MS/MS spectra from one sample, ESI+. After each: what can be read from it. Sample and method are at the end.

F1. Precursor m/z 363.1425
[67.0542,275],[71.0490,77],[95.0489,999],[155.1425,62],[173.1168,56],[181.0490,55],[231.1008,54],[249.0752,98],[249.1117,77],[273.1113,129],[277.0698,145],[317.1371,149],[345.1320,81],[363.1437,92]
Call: Composition C19H23O7+; not identified further. Eluted at 5.3 min.
Peak assignments: 363.1437 C19H23O7+ precursor | 345.1320 C19H21O6+ (loss of H2O) | 317.1371 C18H21O5+ (loss of CH2O2) | 277.0698 C14H13O6+ (loss of C5H10O) | 273.1113 C16H17O4+ (loss of C3H6O3) | 249.1117 C14H17O4+ | 249.0752 C13H13O5+ | 231.1008 C14H15O3+ | 181.0490 C9H9O4+ | 173.1168 C9H17O3+ | 95.0489 C6H7O+ | 71.0490 C4H7O+ | 67.0542 C5H7+

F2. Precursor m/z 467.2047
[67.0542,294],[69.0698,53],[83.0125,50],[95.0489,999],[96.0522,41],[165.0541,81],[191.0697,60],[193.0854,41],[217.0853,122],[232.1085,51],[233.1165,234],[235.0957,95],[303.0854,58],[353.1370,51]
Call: Composition C27H31O7+; not identified further. This ion alone may not settle the call. Eluted at 5.5 min.
Peak assignments: 353.1370 C21H21O5+ | 303.0854 C16H15O6+ | 235.0957 C13H15O4+ | 233.1165 C14H17O3+ | 217.0853 C13H13O3+ | 193.0854 C11H13O3+ | 191.0697 C11H11O3+ | 165.0541 C9H9O3+ | 95.0489 C6H7O+ | 83.0125 C4H3O2+ | 69.0698 C5H9+ | 67.0542 C5H7+

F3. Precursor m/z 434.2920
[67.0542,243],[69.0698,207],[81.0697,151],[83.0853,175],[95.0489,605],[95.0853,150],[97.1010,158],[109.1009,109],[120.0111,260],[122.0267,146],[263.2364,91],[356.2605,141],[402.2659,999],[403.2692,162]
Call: C22H44NO5S+; most likely C22H43NO5S as [M+H]+. No structure assigned. Eluted at 5.6 min.
Peak assignments: 402.2659 C21H40NO4S+ (loss of CH4O) | 356.2605 C20H38NO2S+ (loss of C2H6O3) | 263.2364 C18H31O+ | 122.0267 C3H8NO2S+ | 120.0111 C3H6NO2S+ | 109.1009 C8H13+ | 97.1010 C7H13+ | 95.0853 C7H11+ | 95.0489 C6H7O+ | 83.0853 C6H11+ | 81.0697 C6H9+ | 69.0698 C5H9+ | 67.0542 C5H7+

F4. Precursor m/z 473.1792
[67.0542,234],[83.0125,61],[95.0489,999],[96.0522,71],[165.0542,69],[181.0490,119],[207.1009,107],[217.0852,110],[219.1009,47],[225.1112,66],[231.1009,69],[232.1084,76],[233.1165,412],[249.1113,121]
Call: Best ion formula, uncertain: C25H29O9+. Eluted at 5.3 min.
Peak assignments: 249.1113 C14H17O4+ | 233.1165 C14H17O3+ | 231.1009 C14H15O3+ | 225.1112 C12H17O4+ | 219.1009 C13H15O3+ | 217.0852 C13H13O3+ | 207.1009 C12H15O3+ | 181.0490 C9H9O4+ | 165.0542 C9H9O3+ | 95.0489 C6H7O+ | 83.0125 C4H3O2+ | 67.0542 C5H7+

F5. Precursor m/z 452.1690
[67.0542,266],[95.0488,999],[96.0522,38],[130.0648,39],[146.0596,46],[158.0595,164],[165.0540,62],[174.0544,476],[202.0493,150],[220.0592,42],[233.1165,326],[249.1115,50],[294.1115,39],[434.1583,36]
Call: Composition C25H26NO7+; not identified further. Eluted at 5.3 min.
Peak assignments: 249.1115 C14H17O4+ | 233.1165 C14H17O3+ | 220.0592 C11H10NO4+ | 202.0493 C11H8NO3+ | 174.0544 C10H8NO2+ | 165.0540 C9H9O3+ | 158.0595 C10H8NO+ | 146.0596 C9H8NO+ | 95.0488 C6H7O+ | 67.0542 C5H7+

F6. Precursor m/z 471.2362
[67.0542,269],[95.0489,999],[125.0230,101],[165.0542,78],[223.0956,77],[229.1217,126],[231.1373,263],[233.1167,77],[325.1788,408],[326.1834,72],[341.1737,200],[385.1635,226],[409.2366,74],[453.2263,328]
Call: Composition C27H35O7+; not identified further. Eluted at 5.5 min.
Peak assignments: 453.2263 C27H33O6+ (loss of H2O) | 409.2366 C26H33O4+ (loss of CH2O3) | 385.1635 C22H25O6+ (loss of C5H10O) | 341.1737 C21H25O4+ | 325.1788 C21H25O3+ | 233.1167 C14H17O3+ | 231.1373 C15H19O2+ | 229.1217 C15H17O2+ | 223.0956 C12H15O4+ | 165.0542 C9H9O3+ | 125.0230 C6H5O3+ | 95.0489 C6H7O+ | 67.0542 C5H7+

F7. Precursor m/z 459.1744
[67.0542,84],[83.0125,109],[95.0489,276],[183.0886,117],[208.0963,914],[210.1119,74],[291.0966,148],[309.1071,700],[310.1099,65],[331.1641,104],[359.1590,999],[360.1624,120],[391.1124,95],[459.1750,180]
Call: Best ion formula, uncertain: C23H27N2O8+. Eluted at 5.5 min.
Peak assignments: 459.1750 C23H27N2O8+ precursor | 391.1124 C18H19N2O8+ (loss of C5H8) | 359.1590 C19H23N2O5+ | 331.1641 C18H23N2O4+ | 309.1071 C14H17N2O6+ | 291.0966 C14H15N2O5+ | 210.1119 C11H16NO3+ | 208.0963 C11H14NO3+ | 183.0886 C9H13NO3+• | 95.0489 C6H7O+ | 83.0125 C4H3O2+ | 67.0542 C5H7+

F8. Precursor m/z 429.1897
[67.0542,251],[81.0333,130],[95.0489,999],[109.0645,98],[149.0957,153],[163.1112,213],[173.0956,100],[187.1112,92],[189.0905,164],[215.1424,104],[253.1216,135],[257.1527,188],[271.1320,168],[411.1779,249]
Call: Composition C24H29O7+; not identified further. Eluted at 5.3 min.
Peak assignments: 411.1779 C24H27O6+ (loss of H2O) | 271.1320 C17H19O3+ | 257.1527 C17H21O2+ | 253.1216 C17H17O2+ | 215.1424 C15H19O+ | 189.0905 C12H13O2+ | 187.1112 C13H15O+ | 173.0956 C12H13O+ | 163.1112 C11H15O+ | 149.0957 C10H13O+ | 109.0645 C7H9O+ | 95.0489 C6H7O+ | 81.0333 C5H5O+ | 67.0542 C5H7+

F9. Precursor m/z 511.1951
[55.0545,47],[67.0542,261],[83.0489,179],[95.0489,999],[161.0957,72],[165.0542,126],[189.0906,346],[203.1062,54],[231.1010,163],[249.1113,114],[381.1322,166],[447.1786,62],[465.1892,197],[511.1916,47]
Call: Composition C28H31O9+; not identified further. Eluted at 5.4 min.
Peak assignments: 511.1916 C28H31O9+ precursor | 465.1892 C27H29O7+ (loss of CH2O2) | 447.1786 C27H27O6+ (loss of CH2O2 + H2O) | 381.1322 C22H21O6+ | 249.1113 C14H17O4+ | 231.1010 C14H15O3+ | 203.1062 C13H15O2+ | 189.0906 C12H13O2+ | 165.0542 C9H9O3+ | 161.0957 C11H13O+ | 95.0489 C6H7O+ | 83.0489 C5H7O+ | 67.0542 C5H7+ | 55.0545 C4H7+

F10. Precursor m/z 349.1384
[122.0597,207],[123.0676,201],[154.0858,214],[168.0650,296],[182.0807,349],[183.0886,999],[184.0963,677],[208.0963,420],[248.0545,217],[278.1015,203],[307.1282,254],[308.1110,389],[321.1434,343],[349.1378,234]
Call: Composition C17H21N2O6+; not identified further. Eluted at 5.5 min.
Peak assignments: 349.1378 C17H21N2O6+ precursor | 321.1434 C16H21N2O5+ (loss of CO) | 308.1110 C15H18NO6+ (loss of C2H3N) | 307.1282 C15H19N2O5+ (loss of C2H2O) | 278.1015 C14H16NO5+ (loss of C3H5NO) | 248.0545 C12H10NO5+ | 208.0963 C11H14NO3+ | 184.0963 C9H14NO3+ | 183.0886 C9H13NO3+• | 182.0807 C9H12NO3+ | 168.0650 C8H10NO3+ | 154.0858 C8H12NO2+ | 123.0676 C7H9NO+• | 122.0597 C7H8NO+

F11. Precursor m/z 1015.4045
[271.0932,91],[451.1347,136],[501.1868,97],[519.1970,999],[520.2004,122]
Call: Composition C56H64NaO16+; not identified further. Class: Organooxygen compounds. Eluted at 5.7 min.
Peak assignments: 519.1970 C28H32NaO8+ | 501.1868 C28H30NaO7+ | 451.1347 C23H24NaO8+ | 271.0932 C14H16NaO4+

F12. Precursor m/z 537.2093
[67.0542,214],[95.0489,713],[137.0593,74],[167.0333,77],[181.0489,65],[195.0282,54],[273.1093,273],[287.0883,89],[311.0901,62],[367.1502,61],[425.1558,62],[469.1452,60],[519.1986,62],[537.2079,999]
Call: Composition C30H33O9+; not identified further. Eluted at 5.7 min.
Peak assignments: 537.2079 C30H33O9+ precursor | 519.1986 C30H31O8+ (loss of H2O) | 311.0901 C18H15O5+ | 195.0282 C9H7O5+ | 181.0489 C9H9O4+ | 167.0333 C8H7O4+ | 137.0593 C8H9O2+ | 95.0489 C6H7O+ | 67.0542 C5H7+

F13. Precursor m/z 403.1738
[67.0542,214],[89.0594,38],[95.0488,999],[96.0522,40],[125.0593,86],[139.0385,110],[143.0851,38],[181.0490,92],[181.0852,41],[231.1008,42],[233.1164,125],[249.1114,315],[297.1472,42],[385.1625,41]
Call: C22H27O7+; most likely C22H26O7 as [M+H]+. No structure assigned. Eluted at 5.3 min.
Peak assignments: 385.1625 C22H25O6+ (loss of H2O) | 297.1472 C19H21O3+ | 249.1114 C14H17O4+ | 233.1164 C14H17O3+ | 231.1008 C14H15O3+ | 181.0852 C10H13O3+ | 181.0490 C9H9O4+ | 139.0385 C7H7O3+ | 125.0593 C7H9O2+ | 95.0488 C6H7O+ | 67.0542 C5H7+

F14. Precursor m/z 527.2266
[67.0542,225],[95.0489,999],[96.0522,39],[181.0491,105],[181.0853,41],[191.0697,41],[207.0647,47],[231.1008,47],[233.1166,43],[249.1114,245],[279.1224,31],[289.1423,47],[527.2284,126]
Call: Composition C29H35O9+; not identified further. Eluted at 5.4 min.
Peak assignments: 527.2284 C29H35O9+ precursor | 289.1423 C17H21O4+ | 249.1114 C14H17O4+ | 233.1166 C14H17O3+ | 231.1008 C14H15O3+ | 207.0647 C11H11O4+ | 191.0697 C11H11O3+ | 181.0853 C10H13O3+ | 181.0491 C9H9O4+ | 95.0489 C6H7O+ | 67.0542 C5H7+

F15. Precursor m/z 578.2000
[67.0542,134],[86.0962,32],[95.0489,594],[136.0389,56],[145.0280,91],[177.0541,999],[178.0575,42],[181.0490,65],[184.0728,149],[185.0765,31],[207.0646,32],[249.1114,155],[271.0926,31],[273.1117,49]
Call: Composition C31H32NO10+; not identified further. Eluted at 5.3 min.
Peak assignments: 273.1117 C16H17O4+ | 249.1114 C14H17O4+ | 184.0728 C9H12O4+• | 181.0490 C9H9O4+ | 177.0541 C10H9O3+ | 145.0280 C9H5O2+ | 136.0389 C7H6NO2+ | 95.0489 C6H7O+ | 67.0542 C5H7+

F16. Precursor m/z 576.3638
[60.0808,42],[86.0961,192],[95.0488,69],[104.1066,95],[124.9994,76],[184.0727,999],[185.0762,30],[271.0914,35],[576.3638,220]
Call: Composition C29H55NO8P+; not identified further. Class: Glycerophospholipids. Eluted at 5.3 min.
Peak assignments: 576.3638 C29H55NO8P+ precursor | 184.0727 C5H15NO4P+ | 124.9994 C2H6O4P+ | 104.1066 C5H14NO+ | 95.0488 C6H7O+ | 86.0961 C5H12N+ | 60.0808 C3H10N+

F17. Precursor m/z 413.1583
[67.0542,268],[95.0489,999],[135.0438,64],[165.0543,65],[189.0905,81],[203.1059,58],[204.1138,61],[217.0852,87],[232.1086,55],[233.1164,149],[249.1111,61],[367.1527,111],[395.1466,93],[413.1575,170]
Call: C23H25O7+; most likely C23H24O7 as [M+H]+. No structure assigned. Eluted at 5.6 min.
Peak assignments: 413.1575 C23H25O7+ precursor | 395.1466 C23H23O6+ (loss of H2O) | 367.1527 C22H23O5+ (loss of CH2O2) | 249.1111 C14H17O4+ | 233.1164 C14H17O3+ | 217.0852 C13H13O3+ | 203.1059 C13H15O2+ | 189.0905 C12H13O2+ | 165.0543 C9H9O3+ | 135.0438 C8H7O2+ | 95.0489 C6H7O+ | 67.0542 C5H7+

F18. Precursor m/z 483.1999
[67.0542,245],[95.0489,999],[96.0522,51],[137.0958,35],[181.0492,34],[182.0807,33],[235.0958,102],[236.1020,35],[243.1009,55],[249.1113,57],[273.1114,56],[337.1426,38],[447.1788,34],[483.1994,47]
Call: Composition C27H31O8+; not identified further. Eluted at 5.4 min.
Peak assignments: 483.1994 C27H31O8+ precursor | 273.1114 C16H17O4+ | 249.1113 C14H17O4+ | 243.1009 C15H15O3+ | 235.0958 C13H15O4+ | 95.0489 C6H7O+ | 67.0542 C5H7+

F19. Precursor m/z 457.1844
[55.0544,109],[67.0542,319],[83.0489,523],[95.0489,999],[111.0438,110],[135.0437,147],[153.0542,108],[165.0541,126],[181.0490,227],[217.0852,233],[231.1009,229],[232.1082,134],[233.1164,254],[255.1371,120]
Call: Composition C25H29O8+; not identified further. Eluted at 5.6 min.
Peak assignments: 255.1371 C17H19O2+ | 233.1164 C14H17O3+ | 232.1082 C14H16O3+• | 231.1009 C14H15O3+ | 217.0852 C13H13O3+ | 181.0490 C9H9O4+ | 165.0541 C9H9O3+ | 153.0542 C8H9O3+ | 135.0437 C8H7O2+ | 111.0438 C6H7O2+ | 95.0489 C6H7O+ | 83.0489 C5H7O+ | 67.0542 C5H7+ | 55.0544 C4H7+

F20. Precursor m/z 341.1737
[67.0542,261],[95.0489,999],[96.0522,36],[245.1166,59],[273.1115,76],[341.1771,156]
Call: Composition C21H25O4+; not identified further. Eluted at 5.6 min.
Peak assignments: 341.1771 C21H25O4+ precursor | 273.1115 C16H17O4+ (loss of C5H8) | 245.1166 C15H17O3+ (loss of C6H8O) | 95.0489 C6H7O+ | 67.0542 C5H7+

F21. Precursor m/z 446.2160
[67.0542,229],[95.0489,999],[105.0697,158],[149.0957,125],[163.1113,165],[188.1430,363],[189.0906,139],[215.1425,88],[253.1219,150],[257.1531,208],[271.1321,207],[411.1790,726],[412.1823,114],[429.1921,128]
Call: Composition C24H32NO7+; not identified further. Eluted at 5.4 min.
Peak assignments: 411.1790 C24H27O6+ (loss of H2O + NH3) | 271.1321 C17H19O3+ | 257.1531 C17H21O2+ | 253.1219 C17H17O2+ | 215.1425 C15H19O+ | 189.0906 C12H13O2+ | 188.1430 C13H18N+ | 163.1113 C11H15O+ | 149.0957 C10H13O+ | 105.0697 C8H9+ | 95.0489 C6H7O+ | 67.0542 C5H7+

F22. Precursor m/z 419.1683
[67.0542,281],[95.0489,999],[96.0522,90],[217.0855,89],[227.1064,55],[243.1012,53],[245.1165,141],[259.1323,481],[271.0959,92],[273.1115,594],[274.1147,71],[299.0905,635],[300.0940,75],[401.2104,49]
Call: C22H27O8+; most likely C22H26O8 as [M+H]+. No structure assigned. Eluted at 5.8 min.
Peak assignments: 299.0905 C17H15O5+ | 273.1115 C16H17O4+ | 271.0959 C16H15O4+ | 259.1323 C16H19O3+ | 245.1165 C15H17O3+ | 243.1012 C15H15O3+ | 227.1064 C15H15O2+ | 217.0855 C13H13O3+ | 95.0489 C6H7O+ | 67.0542 C5H7+

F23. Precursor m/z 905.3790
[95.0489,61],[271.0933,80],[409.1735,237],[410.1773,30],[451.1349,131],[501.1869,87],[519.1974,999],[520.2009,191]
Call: Unknown. Eluted at 5.7 min.

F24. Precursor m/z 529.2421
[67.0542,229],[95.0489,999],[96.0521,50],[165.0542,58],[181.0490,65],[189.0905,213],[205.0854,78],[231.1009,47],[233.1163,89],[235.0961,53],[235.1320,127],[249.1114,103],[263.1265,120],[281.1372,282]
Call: Composition C29H37O9+; not identified further. This ion alone may not settle the call. Eluted at 5.3 min.
Peak assignments: 281.1372 C15H21O5+ | 263.1265 C15H19O4+ | 249.1114 C14H17O4+ | 235.1320 C14H19O3+ | 235.0961 C13H15O4+ | 233.1163 C14H17O3+ | 231.1009 C14H15O3+ | 205.0854 C12H13O3+ | 189.0905 C12H13O2+ | 181.0490 C9H9O4+ | 165.0542 C9H9O3+ | 95.0489 C6H7O+ | 67.0542 C5H7+

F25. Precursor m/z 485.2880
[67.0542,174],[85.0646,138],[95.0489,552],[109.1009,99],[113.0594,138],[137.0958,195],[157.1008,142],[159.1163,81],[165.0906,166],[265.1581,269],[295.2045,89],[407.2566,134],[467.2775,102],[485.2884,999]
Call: Composition C29H41O6+; not identified further. Eluted at 5.8 min.
Peak assignments: 485.2884 C29H41O6+ precursor | 467.2775 C29H39O5+ (loss of H2O) | 407.2566 C27H35O3+ (loss of C2H6O3) | 295.2045 C21H27O+ | 265.1581 C19H21O+ | 165.0906 C10H13O2+ | 159.1163 C12H15+ | 157.1008 C12H13+ | 137.0958 C9H13O+ | 113.0594 C6H9O2+ | 109.1009 C8H13+ | 95.0489 C6H7O+ | 85.0646 C5H9O+ | 67.0542 C5H7+

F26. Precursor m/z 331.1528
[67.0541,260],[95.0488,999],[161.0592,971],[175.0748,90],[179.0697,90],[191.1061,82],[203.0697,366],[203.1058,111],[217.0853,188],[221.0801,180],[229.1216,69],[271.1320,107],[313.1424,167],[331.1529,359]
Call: Composition C19H23O5+; not identified further. Eluted at 5.3 min.
Peak assignments: 331.1529 C19H23O5+ precursor | 313.1424 C19H21O4+ (loss of H2O) | 271.1320 C17H19O3+ (loss of C2H4O2) | 229.1216 C15H17O2+ | 221.0801 C12H13O4+ | 217.0853 C13H13O3+ | 203.1058 C13H15O2+ | 203.0697 C12H11O3+ | 191.1061 C12H15O2+ | 179.0697 C10H11O3+ | 175.0748 C11H11O2+ | 161.0592 C10H9O2+ | 95.0488 C6H7O+ | 67.0541 C5H7+

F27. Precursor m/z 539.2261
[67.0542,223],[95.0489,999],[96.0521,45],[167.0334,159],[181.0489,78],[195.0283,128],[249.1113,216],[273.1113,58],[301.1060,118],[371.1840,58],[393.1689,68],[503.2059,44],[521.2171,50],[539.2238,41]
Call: C30H35O9+; most likely C30H34O9 as [M+H]+. No structure assigned. Eluted at 5.6 min.
Peak assignments: 539.2238 C30H35O9+ precursor | 521.2171 C30H33O8+ (loss of H2O) | 503.2059 C30H31O7+ (loss of 2 H2O) | 393.1689 C24H25O5+ | 371.1840 C22H27O5+ | 301.1060 C17H17O5+ | 273.1113 C16H17O4+ | 249.1113 C14H17O4+ | 195.0283 C9H7O5+ | 181.0489 C9H9O4+ | 167.0334 C8H7O4+ | 95.0489 C6H7O+ | 67.0542 C5H7+

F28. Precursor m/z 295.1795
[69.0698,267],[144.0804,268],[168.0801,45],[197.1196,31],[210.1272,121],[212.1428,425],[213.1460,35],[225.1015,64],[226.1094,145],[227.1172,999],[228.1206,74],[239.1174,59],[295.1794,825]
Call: C19H23N2O+; most likely C19H22N2O as [M+H]+. No structure assigned. Eluted at 5.5 min.
Peak assignments: 295.1794 C19H23N2O+ precursor | 239.1174 C15H15N2O+ (loss of C4H8) | 227.1172 C14H15N2O+ (loss of C5H8) | 226.1094 C14H14N2O+• | 225.1015 C14H13N2O+ (loss of C5H10) | 212.1428 C15H18N+ (loss of C4H5NO) | 210.1272 C15H16N+ (loss of C4H7NO) | 168.0801 C12H10N+ | 144.0804 C10H10N+ | 69.0698 C5H9+

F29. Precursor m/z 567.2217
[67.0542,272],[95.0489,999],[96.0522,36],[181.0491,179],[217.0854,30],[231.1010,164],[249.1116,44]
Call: Composition C31H35O10+; not identified further. Eluted at 5.7 min.
Peak assignments: 249.1116 C14H17O4+ | 231.1010 C14H15O3+ | 181.0491 C9H9O4+ | 95.0489 C6H7O+ | 67.0542 C5H7+

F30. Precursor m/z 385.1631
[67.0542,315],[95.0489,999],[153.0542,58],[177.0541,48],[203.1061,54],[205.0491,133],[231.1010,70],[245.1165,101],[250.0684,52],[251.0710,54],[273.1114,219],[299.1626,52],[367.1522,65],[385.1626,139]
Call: Composition C22H25O6+; not identified further. Eluted at 5.5 min.
Peak assignments: 385.1626 C22H25O6+ precursor | 367.1522 C22H23O5+ (loss of H2O) | 299.1626 C19H23O3+ (loss of C3H2O3) | 273.1114 C16H17O4+ | 245.1165 C15H17O3+ | 231.1010 C14H15O3+ | 205.0491 C11H9O4+ | 203.1061 C13H15O2+ | 177.0541 C10H9O3+ | 153.0542 C8H9O3+ | 95.0489 C6H7O+ | 67.0542 C5H7+

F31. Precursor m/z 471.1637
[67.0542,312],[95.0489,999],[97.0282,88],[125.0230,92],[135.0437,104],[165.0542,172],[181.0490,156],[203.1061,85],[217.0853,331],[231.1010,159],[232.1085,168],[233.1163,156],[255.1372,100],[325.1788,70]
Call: Composition C25H27O9+; not identified further. Eluted at 5.6 min.
Peak assignments: 325.1788 C21H25O3+ | 255.1372 C17H19O2+ | 233.1163 C14H17O3+ | 232.1085 C14H16O3+• | 231.1010 C14H15O3+ | 217.0853 C13H13O3+ | 203.1061 C13H15O2+ | 181.0490 C9H9O4+ | 165.0542 C9H9O3+ | 135.0437 C8H7O2+ | 125.0230 C6H5O3+ | 97.0282 C5H5O2+ | 95.0489 C6H7O+ | 67.0542 C5H7+

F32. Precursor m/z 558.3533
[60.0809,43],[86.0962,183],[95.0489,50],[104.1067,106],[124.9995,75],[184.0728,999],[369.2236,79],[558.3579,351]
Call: lysophosphatidylcholine; LPC 21:4; C29H52NO7P; [M+H]+. Eluted at 5.6 min.
Peak assignments: 558.3579 C29H53NO7P+ precursor | 184.0728 C5H15NO4P+ | 124.9995 C2H6O4P+ | 104.1067 C5H14NO+ | 95.0489 C6H7O+ | 86.0962 C5H12N+ | 60.0809 C3H10N+

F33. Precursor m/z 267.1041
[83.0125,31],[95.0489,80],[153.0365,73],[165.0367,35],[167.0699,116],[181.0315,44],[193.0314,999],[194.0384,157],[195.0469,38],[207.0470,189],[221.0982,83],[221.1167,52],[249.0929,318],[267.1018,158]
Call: Composition C14H19O3S+; not identified further. Eluted at 5.7 min.
Peak assignments: 267.1018 C14H19O3S+ precursor | 249.0929 C14H17O2S+ (loss of H2O) | 221.1167 C13H17O3+ (loss of CH2S) | 221.0982 C13H17OS+ (loss of CH2O2) | 207.0470 C11H11O2S+ (loss of C3H8O) | 194.0384 C10H10O2S+• | 193.0314 C10H9O2S+ (loss of C4H10O) | 181.0315 C9H9O2S+ (loss of C5H10O) | 167.0699 C9H11O3+ | 153.0365 C8H9OS+ | 95.0489 C6H7O+

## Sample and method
Species named by the depositors: Alternaria
MS platform: Q Exactive
Preparation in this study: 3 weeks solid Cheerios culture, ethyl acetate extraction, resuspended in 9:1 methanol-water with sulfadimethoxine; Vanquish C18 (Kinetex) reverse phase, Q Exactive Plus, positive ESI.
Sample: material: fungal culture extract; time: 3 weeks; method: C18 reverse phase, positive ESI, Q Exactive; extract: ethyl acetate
Data set: Chemical and Genetic Fungal Diversity
Keywords: LCMS, ALTERNARIA
